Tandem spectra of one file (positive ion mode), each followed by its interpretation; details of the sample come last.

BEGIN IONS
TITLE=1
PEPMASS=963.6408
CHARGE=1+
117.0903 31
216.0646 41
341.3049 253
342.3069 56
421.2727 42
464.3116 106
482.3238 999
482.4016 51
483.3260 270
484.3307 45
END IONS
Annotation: Composition C46H97N2O14P2+; not identified further. Class: Glycerophospholipids. Elutes at 446 s.
Peak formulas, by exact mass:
  m/z 216.0646 C12H10NO3+
  m/z 341.3049 C21H41O3+
  m/z 464.3116 C23H47NO6P+

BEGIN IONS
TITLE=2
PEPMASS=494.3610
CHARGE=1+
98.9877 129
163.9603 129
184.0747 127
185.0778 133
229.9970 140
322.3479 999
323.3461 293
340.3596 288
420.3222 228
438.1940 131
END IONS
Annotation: Composition C25H53NO6P+; not identified further. Elutes at 502 s.
Peak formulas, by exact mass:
  m/z 322.3479 C22H44N+
  m/z 420.3222 C22H47NO4P+ (C3H6O2 lost)

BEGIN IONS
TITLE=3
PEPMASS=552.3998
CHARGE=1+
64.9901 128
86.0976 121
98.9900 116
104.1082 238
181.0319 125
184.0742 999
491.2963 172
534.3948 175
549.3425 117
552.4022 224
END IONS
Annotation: Level 3: LPC 20:0 | C28H58NO7P | [M+H]+. Branching and the place of the chain on the backbone are not determined. Elutes at 495 s.
Peak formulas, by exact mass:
  m/z 184.0742 C5H15NO4P+
  m/z 534.3948 C28H57NO6P+ (H2O lost)
  m/z 552.4022 C28H59NO7P+ precursor

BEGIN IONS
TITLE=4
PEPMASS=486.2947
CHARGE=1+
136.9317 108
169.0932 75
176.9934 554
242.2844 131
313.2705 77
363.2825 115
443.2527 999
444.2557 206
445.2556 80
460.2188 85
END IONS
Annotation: Composition C23H46NNaO6P+; not identified further. Class: Glycerophospholipids. Elutes at 426 s.
Peak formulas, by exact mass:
  m/z 176.9934 C3H7NaO5P+
  m/z 242.2844 C16H36N+
  m/z 443.2527 C21H41NaO6P+ (C2H5N lost)

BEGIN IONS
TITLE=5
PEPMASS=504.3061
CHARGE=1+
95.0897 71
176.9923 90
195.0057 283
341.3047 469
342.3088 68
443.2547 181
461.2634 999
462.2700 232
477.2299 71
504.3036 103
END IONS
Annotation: Tentative: LPE 18:0 (C23H48NO7P, [M+Na]+). Elutes at 444 s.
Peak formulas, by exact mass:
  m/z 176.9923 C3H7NaO5P+
  m/z 341.3047 C21H41O3+
  m/z 443.2547 C21H41NaO6P+ (C2H7NO lost)
  m/z 461.2634 C21H43NaO7P+ (C2H5N lost)
  m/z 504.3036 C23H48NNaO7P+ precursor

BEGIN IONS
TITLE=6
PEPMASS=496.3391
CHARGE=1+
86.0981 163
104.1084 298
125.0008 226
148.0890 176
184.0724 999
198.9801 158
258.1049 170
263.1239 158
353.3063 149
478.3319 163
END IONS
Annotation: [M+H]+ of LPC 16:0, C24H50NO7P (rule-based lipid annotation). The spectrum gives chain length, not branching or attachment site. Elutes at 431 s.
Peak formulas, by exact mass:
  m/z 125.0008 C2H6O4P+
  m/z 184.0724 C5H15NO4P+
  m/z 353.3063 C22H41O3+
  m/z 478.3319 C24H49NO6P+ (H2O lost)

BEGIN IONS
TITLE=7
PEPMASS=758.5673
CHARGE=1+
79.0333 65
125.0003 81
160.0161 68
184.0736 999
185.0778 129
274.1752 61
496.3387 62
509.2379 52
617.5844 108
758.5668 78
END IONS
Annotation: phosphatidylcholine; PC 34:2; C42H80NO8P; [M+H]+. Elutes at 556 s.
Peak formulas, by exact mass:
  m/z 125.0003 C2H6O4P+
  m/z 160.0161 C5H7NO3P+
  m/z 184.0736 C5H15NO4P+
  m/z 496.3387 C24H51NO7P+
  m/z 617.5844 C41H77O3+
  m/z 758.5668 C42H81NO8P+ precursor

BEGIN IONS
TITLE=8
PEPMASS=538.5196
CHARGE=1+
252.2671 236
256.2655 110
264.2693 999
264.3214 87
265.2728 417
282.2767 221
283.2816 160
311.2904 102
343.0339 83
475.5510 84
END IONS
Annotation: Cer 18:1;O2/16:0, C34H67NO3, [M+H]+; ceramide by its class-specific fragments. Double-bond positions are not determined. Elutes at 765 s.
Peak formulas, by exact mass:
  m/z 252.2671 C17H34N+
  m/z 264.2693 C18H34N+

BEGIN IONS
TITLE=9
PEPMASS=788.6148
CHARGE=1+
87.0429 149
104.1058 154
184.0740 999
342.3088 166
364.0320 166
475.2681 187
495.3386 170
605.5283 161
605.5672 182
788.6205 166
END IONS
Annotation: Fragments are those of a phosphatidylcholine. Mass fits PC 36:1, C44H86NO8P, as [M+H]+. Elutes at 529 s.
Peak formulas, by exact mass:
  m/z 184.0740 C5H15NO4P+
  m/z 475.2681 C23H42NO7P+•
  m/z 605.5672 C43H73O+
  m/z 788.6205 C44H87NO8P+ precursor

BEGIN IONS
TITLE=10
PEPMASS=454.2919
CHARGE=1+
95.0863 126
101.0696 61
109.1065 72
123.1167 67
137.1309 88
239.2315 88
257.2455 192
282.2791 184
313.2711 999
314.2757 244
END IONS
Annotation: [M+H]+ of LPE 16:0, C21H44NO7P (rule-based lipid annotation). Branching and the place of the chain on the backbone are not determined. Elutes at 400 s.
Peak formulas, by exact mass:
  m/z 95.0863 C7H11+
  m/z 123.1167 C9H15+
  m/z 282.2791 C18H36NO+

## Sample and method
Sample origin: Mus musculus
MS platform: maXis
Preparation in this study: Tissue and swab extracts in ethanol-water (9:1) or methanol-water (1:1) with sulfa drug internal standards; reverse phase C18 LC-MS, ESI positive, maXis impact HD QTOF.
Run details: method: extraction methanol-water (1:1); C18 positive ESI; sex: female; extract: methanol-water (1:1); health: healthy; genotype: germ free
Study: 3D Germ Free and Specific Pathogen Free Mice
Keywords: mouse
